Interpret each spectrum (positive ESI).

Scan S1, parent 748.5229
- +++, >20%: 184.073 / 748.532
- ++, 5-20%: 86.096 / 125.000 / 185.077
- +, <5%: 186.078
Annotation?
No confident match or formula. Retention time: 9.3 min.

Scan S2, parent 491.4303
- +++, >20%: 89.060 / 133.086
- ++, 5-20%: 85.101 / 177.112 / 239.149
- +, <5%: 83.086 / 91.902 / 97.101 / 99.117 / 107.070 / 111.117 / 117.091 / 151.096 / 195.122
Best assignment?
Ion formula C28H59O6+; adduct and structure open. Likely class: Organooxygen compounds. Retention time: 9.3 min.
Assigned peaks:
  85.101 C6H13+
  97.101 C7H13+
  151.096 C6H15O4+
  195.122 C8H19O5+
  239.149 C10H23O6+

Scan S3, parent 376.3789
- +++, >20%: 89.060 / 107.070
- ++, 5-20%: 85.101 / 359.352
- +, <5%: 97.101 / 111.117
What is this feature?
Likely formula C22H46O3 ([M+NH4]+, ion C22H50NO3+). Retention time: 9.4 min.
Candidates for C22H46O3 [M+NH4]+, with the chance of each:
  2-(2-octadecoxyethoxy)ethanol, CCCCCCCCCCCCCCCCCCOCCOCCO, p=42%
  2-[2-(16-methylheptadecoxy)ethoxy]ethanol, CC(C)CCCCCCCCCCCCCCCOCCOCCO, p=16%
  something else, p=42%
Assigned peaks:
  85.101 C6H13+
  107.070 C4H11O3+
  359.352 C22H47O3+ loss of NH3

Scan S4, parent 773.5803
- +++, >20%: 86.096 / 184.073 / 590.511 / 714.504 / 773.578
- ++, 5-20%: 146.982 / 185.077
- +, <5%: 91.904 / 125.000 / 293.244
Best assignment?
Unassigned. Retention time: 9.5 min.

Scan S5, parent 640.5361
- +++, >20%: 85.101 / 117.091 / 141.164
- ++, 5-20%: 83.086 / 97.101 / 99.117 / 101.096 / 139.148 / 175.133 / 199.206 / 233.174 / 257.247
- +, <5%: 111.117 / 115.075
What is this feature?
Likely formula C34H70O9 ([M+NH4]+, ion C34H74NO9+). Likely class: Organooxygen compounds. Retention time: 8.7 min.
Candidates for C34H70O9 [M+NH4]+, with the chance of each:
  CCCCCCCCCCOCC(C)OCC(C)OCC(C)OCC(C)OCC(C)OCC(C)OCC(C)OCC(C)O (in silico), p=19%
  something else, p=81%
Assigned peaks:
  83.086 C6H11+
  85.101 C6H13+
  97.101 C7H13+
  99.117 C7H15+
  101.096 C6H13O+
  111.117 C8H15+
  115.075 C6H11O2+
  117.091 C6H13O2+
  139.148 C10H19+
  141.164 C10H21+
  175.133 C9H19O3+
  199.206 C13H27O+
  233.174 C12H25O4+
  257.247 C16H33O2+

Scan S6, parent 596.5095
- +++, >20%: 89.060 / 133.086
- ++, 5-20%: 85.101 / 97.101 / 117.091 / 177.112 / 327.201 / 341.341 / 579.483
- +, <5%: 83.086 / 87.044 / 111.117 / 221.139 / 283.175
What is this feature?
Likely formula C32H66O8 ([M+NH4]+, ion C32H70NO8+). Retention time: 9.2 min.
Candidates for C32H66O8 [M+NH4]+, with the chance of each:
  CCCCCCCCCCCCCCCCCCOCCOCCOCCOCCOCCOCCOCCO, p=51%
  something else, p=49%
Assigned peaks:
  83.086 C6H11+
  85.101 C6H13+
  87.044 C4H7O2+
  97.101 C7H13+
  111.117 C8H15+
  117.091 C6H13O2+
  327.201 C14H31O8+
  579.483 C32H67O8+ loss of NH3

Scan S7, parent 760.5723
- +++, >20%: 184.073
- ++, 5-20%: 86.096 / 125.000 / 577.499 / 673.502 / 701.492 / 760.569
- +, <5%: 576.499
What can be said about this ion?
Unknown. Retention time: 8.9 min.

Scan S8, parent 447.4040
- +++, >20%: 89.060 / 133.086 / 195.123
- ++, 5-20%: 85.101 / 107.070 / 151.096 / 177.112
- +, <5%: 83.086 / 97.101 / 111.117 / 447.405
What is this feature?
Likely formula C26H54O5 ([M+H]+, ion C26H55O5+). Retention time: 9.4 min.
Candidates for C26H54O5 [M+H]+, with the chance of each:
  2-[2-[2-(2-octadecoxyethoxy)ethoxy]ethoxy]ethanol, CCCCCCCCCCCCCCCCCCOCCOCCOCCOCCO, p=49%
  something else, p=51%
Assigned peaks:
  85.101 C6H13+
  97.101 C7H13+
  107.070 C4H11O3+
  151.096 C6H15O4+
  195.123 C8H19O5+
  447.405 C26H55O5+ (precursor)

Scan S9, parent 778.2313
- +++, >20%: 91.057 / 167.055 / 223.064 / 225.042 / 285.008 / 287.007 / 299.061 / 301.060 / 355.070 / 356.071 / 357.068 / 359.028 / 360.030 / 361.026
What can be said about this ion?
No annotation. Retention time: 10.3 min.

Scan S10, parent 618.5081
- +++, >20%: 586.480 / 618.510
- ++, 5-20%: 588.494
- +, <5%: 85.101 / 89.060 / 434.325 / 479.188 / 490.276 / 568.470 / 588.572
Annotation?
No annotation. Retention time: 9.8 min.

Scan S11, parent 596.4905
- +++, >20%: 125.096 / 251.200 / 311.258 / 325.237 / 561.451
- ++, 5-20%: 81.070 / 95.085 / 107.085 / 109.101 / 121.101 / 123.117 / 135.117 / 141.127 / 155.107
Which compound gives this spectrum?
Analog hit: DG 31:2 | [M+NH4]+ | delta +27.9949 | +CO. Ion C35H66NO6+, neutral C35H62O6. The formula is firmer than the structure. Retention time: 10.0 min.
Assigned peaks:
  81.070 C6H9+
  95.085 C7H11+
  107.085 C8H11+
  109.101 C8H13+
  121.101 C9H13+
  123.117 C9H15+
  125.096 C8H13O+
  135.117 C10H15+
  141.127 C9H17O+
  155.107 C9H15O2+
  251.200 C16H27O2+
  311.258 C19H35O3+
  325.237 C19H33O4+

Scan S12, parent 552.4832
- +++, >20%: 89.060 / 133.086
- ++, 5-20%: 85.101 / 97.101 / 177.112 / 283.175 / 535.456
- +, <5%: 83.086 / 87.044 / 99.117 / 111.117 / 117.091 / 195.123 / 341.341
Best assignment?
Likely formula C30H62O7 ([M+NH4]+, ion C30H66NO7+). Likely class: Organooxygen compounds. Retention time: 9.3 min.
Candidates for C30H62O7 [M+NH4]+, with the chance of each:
  CCCCCCCCCCCCCCCCCCOCCOCCOCCOCCOCCOCCO, p=30%
  something else, p=70%
Assigned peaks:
  85.101 C6H13+
  97.101 C7H13+
  283.175 C12H27O7+
  535.456 C30H63O7+ loss of NH3

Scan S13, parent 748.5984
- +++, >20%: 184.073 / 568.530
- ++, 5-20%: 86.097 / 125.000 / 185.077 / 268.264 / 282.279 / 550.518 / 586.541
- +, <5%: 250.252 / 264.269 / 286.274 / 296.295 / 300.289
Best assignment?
Not annotated. Retention time: 9.7 min.

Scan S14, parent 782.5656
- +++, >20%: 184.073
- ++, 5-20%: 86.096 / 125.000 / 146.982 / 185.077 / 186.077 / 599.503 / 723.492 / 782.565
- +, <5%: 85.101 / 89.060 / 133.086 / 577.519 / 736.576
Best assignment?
Ion formula C42H82NNaO8P+; adduct and structure open. Retention time: 8.7 min.
Assigned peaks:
  86.096 C5H12N+
  146.982 C2H5NaO4P+
  723.492 C39H73NaO8P+ loss of C3H9N
  782.565 C42H82NNaO8P+ (precursor)

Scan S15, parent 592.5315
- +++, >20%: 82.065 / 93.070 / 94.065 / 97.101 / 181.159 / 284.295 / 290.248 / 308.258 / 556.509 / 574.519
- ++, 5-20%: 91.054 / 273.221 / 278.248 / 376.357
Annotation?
The ion is best explained as C37H70NO4+. Retention time: 9.4 min.
Assigned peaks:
  82.065 C5H8N+
  91.054 C7H7+
  93.070 C7H9+
  94.065 C6H8N+
  97.101 C7H13+
  181.159 C12H21O+
  273.221 C19H29O+
  278.248 C18H32NO+
  284.295 C18H38NO+
  290.248 C19H32NO+
  308.258 C19H34NO2+
  376.357 C25H46NO+
  556.509 C37H66NO2+ loss of 2 H2O
  574.519 C37H68NO3+ loss of H2O

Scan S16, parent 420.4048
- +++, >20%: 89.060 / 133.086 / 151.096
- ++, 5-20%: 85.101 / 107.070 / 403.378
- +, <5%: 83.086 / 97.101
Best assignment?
Likely formula C24H50O4 ([M+NH4]+, ion C24H54NO4+). Retention time: 9.4 min.
Candidates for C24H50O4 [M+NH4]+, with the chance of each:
  2-[2-(2-octadecoxyethoxy)ethoxy]ethanol, CCCCCCCCCCCCCCCCCCOCCOCCOCCO, p=62%
  CC(C)CCCCCCCCCCCCCCCOCCOCCOCCO (in silico), p=3%
  something else, p=35%
Assigned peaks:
  85.101 C6H13+
  107.070 C4H11O3+
  151.096 C6H15O4+
  403.378 C24H51O4+ loss of NH3

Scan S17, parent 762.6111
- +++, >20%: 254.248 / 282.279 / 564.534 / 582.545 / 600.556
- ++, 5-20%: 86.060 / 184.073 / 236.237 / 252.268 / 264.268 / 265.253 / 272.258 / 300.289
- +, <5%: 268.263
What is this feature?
Likely formula C42H83NO10 ([M+H]+, ion C42H84NO10+). Retention time: 10.3 min.
Assigned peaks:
  86.060 C4H8NO+
  236.237 C16H30N+
  252.268 C17H34N+
  254.248 C16H32NO+
  264.268 C18H34N+
  265.253 C18H33O+
  268.263 C17H34NO+
  272.258 C16H34NO2+
  282.279 C18H36NO+
  300.289 C18H38NO2+
  564.534 C36H70NO3+
  582.545 C36H72NO4+
  600.556 C36H74NO5+

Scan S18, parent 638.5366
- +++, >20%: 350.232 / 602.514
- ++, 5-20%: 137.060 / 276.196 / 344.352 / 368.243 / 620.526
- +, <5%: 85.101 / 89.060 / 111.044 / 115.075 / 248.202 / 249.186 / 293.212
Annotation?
Best ion formula, uncertain: C38H72NO6+. Retention time: 9.7 min.
Assigned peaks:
  137.060 C8H9O2+
  276.196 C17H26NO2+
  293.212 C18H29O3+
  344.352 C21H46NO2+
  350.232 C20H32NO4+
  368.243 C20H34NO5+
  602.514 C38H68NO4+ loss of 2 H2O
  620.526 C38H70NO5+ loss of H2O

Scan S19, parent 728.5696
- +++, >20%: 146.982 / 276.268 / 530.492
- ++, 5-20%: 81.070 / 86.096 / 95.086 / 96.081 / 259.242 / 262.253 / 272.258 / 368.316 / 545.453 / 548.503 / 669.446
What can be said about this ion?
Lipid HexCer 35:2;O3 (C41H77NO9, [M+H]+); chains and positions are not fixed. Retention time: 9.8 min.
Assigned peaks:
  81.070 C6H9+
  86.096 C5H12N+
  95.086 C7H11+
  96.081 C6H10N+
  259.242 C19H31+
  262.253 C18H32N+
  272.258 C16H34NO2+
  276.268 C19H34N+
  368.316 C22H42NO3+
  530.492 C35H64NO2+
  548.503 C35H66NO3+

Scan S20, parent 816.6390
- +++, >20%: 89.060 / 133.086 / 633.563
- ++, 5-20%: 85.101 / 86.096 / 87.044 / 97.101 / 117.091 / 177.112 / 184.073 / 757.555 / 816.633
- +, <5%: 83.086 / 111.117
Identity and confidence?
Likely formula C42H86O13 ([M+NH4]+, ion C42H90NO13+). Retention time: 8.9 min.
Candidates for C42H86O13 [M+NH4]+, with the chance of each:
  CCCCCCCCCCCCCCCCCCOCCOCCOCCOCCOCCOCCOCCOCCOCCOCCOCCOCCO, p=30%
  something else, p=70%
Assigned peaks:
  83.086 C6H11+
  85.101 C6H13+
  87.044 C4H7O2+
  89.060 C4H9O2+
  97.101 C7H13+
  111.117 C8H15+
  117.091 C6H13O2+
  184.073 C9H12O4+•
  816.633 C42H90NO13+ (precursor)

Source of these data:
Organism: Tunicata
Instrument: Q Exactive
Study design: Didemnid tunicates were collected around Algoa Bay, extracted for untargeted LC-MS/MS. The data were used for feature-based molecular networking and GNPS ion identity networking to explore natural products across tunicate species and sites.
Preparation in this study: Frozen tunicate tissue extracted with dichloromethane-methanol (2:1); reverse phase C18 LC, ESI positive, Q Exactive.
This injection: material: tunicate tissue; strain: Didemnum sp - Orange; extract: dichloromethane-methanol (2:1); method: C18 reverse phase, ESI positive, Q Exactive
Title: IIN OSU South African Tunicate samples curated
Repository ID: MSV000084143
